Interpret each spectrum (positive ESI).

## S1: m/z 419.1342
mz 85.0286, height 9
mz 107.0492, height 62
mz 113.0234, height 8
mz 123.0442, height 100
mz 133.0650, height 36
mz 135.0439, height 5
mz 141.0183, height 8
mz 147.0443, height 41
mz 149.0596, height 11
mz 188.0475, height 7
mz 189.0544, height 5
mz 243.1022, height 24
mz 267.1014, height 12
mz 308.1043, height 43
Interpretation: Likely formula C21H22O9 ([M+H]+, ion C21H23O9+). It comes off at 266 s.
Ranked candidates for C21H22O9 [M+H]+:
- Equol 7-O-glucuronide, O=C(O)C1OC(Oc2ccc3c(c2)OCC(c2ccc(O)cc2)C3)C(O)C(O)C1O: 0.48
- Equol 4'-O-glucuronide, O=C(O)C1OC(Oc2ccc(C3COc4cc(O)ccc4C3)cc2)C(O)C(O)C1O: 0.11
- not listed: 0.41

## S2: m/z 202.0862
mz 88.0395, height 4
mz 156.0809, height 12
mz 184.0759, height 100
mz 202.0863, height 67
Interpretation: Main product ions: 184.0759 C12H10NO+, 156.0809 C11H10N+. Best formula C12H11NO2 as [M+H]+; not identified further. It comes off at 41 s.

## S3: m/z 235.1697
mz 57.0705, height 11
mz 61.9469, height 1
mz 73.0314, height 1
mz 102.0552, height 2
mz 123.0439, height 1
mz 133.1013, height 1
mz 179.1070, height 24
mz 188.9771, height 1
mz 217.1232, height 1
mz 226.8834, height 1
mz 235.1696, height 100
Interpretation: Ion formula C15H23O2+; adduct and structure open. Possibly formed in the source. It comes off at 537 s.

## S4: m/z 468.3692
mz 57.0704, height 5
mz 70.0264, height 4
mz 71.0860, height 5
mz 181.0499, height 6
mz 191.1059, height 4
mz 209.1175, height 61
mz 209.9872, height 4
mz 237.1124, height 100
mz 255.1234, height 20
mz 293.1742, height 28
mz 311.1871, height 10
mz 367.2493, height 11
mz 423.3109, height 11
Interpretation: Level 4: C27H50NO5+. It comes off at 621 s.

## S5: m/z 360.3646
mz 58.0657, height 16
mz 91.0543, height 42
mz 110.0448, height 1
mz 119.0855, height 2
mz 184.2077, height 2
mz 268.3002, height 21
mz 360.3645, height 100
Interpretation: Cetalkonium, CCCCCCCCCCCCCCCC[N+](C)(C)Cc1ccccc1 or a close isomer (C25H46N, [M]+). It comes off at 545 s.
Ranked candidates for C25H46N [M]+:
- Cetalkonium, CCCCCCCCCCCCCCCC[N+](C)(C)Cc1ccccc1: 0.97
- not listed: 0.03

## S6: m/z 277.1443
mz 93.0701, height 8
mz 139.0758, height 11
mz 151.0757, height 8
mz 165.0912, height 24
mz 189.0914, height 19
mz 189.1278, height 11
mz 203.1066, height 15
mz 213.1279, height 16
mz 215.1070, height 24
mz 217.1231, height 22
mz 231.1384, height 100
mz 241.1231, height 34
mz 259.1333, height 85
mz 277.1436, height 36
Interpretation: Peaks explained: 259.1333 C16H19O3+, 241.1231 C16H17O2+, 231.1384 C15H19O2+. Likely formula C16H20O4 ([M+H]+, ion C16H21O4+). It comes off at 338 s.
Ranked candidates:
- CC1=C(C)C(=O)C(CCC2(C)CCC(=O)O2)=C(C)C1=O as [M+H]+: 0.21
- CC(=CCC1=C(C)C(=O)C(C)=C(C)C1=O)CCC(=O)O as [M+H]+: 0.16
- Tocopheronic acid, CC1=C(C)C(=O)C(CCC(C)(O)CCC(=O)O)=C(C)C1=O as [M+H-H2O]+: 0.07
- not listed: 0.56

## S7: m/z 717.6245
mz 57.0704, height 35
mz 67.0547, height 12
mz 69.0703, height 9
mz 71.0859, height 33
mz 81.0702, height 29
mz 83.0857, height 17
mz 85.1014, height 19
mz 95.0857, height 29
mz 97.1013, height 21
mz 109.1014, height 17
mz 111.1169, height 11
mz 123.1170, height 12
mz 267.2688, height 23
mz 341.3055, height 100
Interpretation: Ion formula C42H85O8+; adduct and structure open. It comes off at 623 s.

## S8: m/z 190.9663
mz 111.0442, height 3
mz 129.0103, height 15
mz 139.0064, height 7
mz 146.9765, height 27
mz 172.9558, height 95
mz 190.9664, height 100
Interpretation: Likely formula C7H4Cl2O2 ([M+H]+, ion C7H5Cl2O2+). Likely class: Benzene and substituted derivatives. It comes off at 19 s.
Ranked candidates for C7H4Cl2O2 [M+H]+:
- 2,4-Dichlorobenzoic acid, O=C(O)c1ccc(Cl)cc1Cl: 0.38
- 2,6-dichlorobenzoic acid, O=C(O)c1c(Cl)cccc1Cl: 0.10
- 2,5-dichlorobenzoic acid, O=C(O)c1cc(Cl)ccc1Cl: 0.09
- 3,4-dichlorobenzoic acid, O=C(O)c1ccc(Cl)c(Cl)c1: 0.05
- 2,3-dichlorobenzoic acid, O=C(O)c1cccc(Cl)c1Cl: 0.05
- not listed: 0.33

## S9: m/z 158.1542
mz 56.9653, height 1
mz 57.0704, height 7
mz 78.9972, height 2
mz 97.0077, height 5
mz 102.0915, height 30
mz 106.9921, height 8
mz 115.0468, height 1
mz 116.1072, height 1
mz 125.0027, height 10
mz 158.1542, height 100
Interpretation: Fragment formulas: 116.1072 C6H14NO+, 102.0915 C5H12NO+, 57.0704 C4H9+. Ion formula C9H20NO+; adduct and structure open. It comes off at 361 s.

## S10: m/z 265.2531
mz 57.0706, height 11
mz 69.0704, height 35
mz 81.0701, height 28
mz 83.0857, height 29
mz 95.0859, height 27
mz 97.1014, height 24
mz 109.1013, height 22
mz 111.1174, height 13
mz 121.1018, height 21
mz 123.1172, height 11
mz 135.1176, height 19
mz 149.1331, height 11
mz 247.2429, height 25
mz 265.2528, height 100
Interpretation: Fragment formulas: 83.0857 C6H11+, 81.0701 C6H9+, 69.0704 C5H9+. Likely formula C18H34O2 ([M+H-H2O]+, ion C18H33O+). Likely class: Fatty Acyls. It comes off at 601 s.

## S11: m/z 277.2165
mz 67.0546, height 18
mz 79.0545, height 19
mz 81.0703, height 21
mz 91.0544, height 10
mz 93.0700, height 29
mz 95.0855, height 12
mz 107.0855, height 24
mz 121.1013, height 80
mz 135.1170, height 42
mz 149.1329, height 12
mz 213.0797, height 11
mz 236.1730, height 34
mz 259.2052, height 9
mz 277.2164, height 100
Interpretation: Fragment formulas: 135.1170 C10H15+, 121.1013 C9H13+, 107.0855 C8H11+, 93.0700 C7H9+. Ion formula C18H29O2+; adduct and structure open. It comes off at 540 s.

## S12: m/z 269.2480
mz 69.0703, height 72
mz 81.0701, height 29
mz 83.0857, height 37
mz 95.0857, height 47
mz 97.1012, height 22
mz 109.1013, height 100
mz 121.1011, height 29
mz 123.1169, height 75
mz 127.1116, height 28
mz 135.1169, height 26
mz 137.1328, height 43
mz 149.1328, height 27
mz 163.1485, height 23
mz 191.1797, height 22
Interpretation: Fragments: 123.1169 C9H15+, 109.1013 C8H13+, 95.0857 C7H11+, 69.0703 C5H9+. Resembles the [M+H]+ spectrum of FA 18:1 (m/z 283.2632); the precursor differs by -CH2. That gives C17H32O2 ([M+H]+). Reads as one CH2 fewer (demethylated form or lower homolog). The link is tentative. It comes off at 557 s.

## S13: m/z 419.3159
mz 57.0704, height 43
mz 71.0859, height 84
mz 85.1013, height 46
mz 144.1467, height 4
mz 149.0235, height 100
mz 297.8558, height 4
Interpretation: Fragment formulas: 149.0235 C8H5O3+, 71.0859 C5H11+. Formula only (level 4): C26H42O4, [M+H]+. It comes off at 656 s.

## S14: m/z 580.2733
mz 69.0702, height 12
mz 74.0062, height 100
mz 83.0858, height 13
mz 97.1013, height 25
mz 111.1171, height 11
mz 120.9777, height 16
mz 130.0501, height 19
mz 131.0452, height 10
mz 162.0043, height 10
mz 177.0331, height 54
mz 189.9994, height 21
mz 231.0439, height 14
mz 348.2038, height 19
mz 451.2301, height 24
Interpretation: Peaks explained: 451.2301 C20H39N2O5S2+, 97.1013 C7H13+, 74.0062 C2H4NS+. Likely formula C25H45N3O8S2 ([M+H]+, ion C25H46N3O8S2+). It comes off at 501 s.
Ranked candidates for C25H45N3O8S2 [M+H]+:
- CCCCCCCCCCCCOC(=O)CCSSCC(NC(=O)CCC(N)C(=O)O)C(=O)NCC(=O)O (in silico): 0.19
- not listed: 0.81

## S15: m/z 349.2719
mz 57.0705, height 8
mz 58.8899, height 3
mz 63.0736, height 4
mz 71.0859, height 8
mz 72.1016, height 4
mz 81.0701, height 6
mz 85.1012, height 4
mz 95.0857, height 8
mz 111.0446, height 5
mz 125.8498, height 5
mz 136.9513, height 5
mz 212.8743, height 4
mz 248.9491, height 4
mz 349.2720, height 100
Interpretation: Ion formula C20H38NaO3+; adduct and structure open. This ion alone may not settle the call. It comes off at 606 s.

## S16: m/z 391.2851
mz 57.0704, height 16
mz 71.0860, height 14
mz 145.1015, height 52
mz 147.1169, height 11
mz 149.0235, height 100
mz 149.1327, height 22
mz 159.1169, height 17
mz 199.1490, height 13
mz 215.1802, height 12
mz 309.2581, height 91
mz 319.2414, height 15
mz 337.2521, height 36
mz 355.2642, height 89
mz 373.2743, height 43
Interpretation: Losses: H4O2 (two waters) to 355.2642. Level 2: 12-Ketolithocholic acid | C24H38O4 | [M+H]+ | CC(CCC(=O)O)C1CCC2C3CCC4CC(O)CCC4(C)C3CC(=O)C12C A positional isomer or stereoisomer could give the same spectrum. It comes off at 465 s.

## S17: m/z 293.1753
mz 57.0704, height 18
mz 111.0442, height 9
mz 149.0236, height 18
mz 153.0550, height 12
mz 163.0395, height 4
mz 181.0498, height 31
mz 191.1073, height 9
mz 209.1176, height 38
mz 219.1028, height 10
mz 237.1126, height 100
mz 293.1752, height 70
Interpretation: Ion formula C17H25O4+; adduct and structure open. It comes off at 553 s.

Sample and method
Organism: Mus musculus
Acquired on: Q Exactive
Study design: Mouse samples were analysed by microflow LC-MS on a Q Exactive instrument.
Preparation in this study: Microflow LC on a Q Exactive.
This injection: method: microflow LC, Q Exactive
Title: 07192021 samples QE data
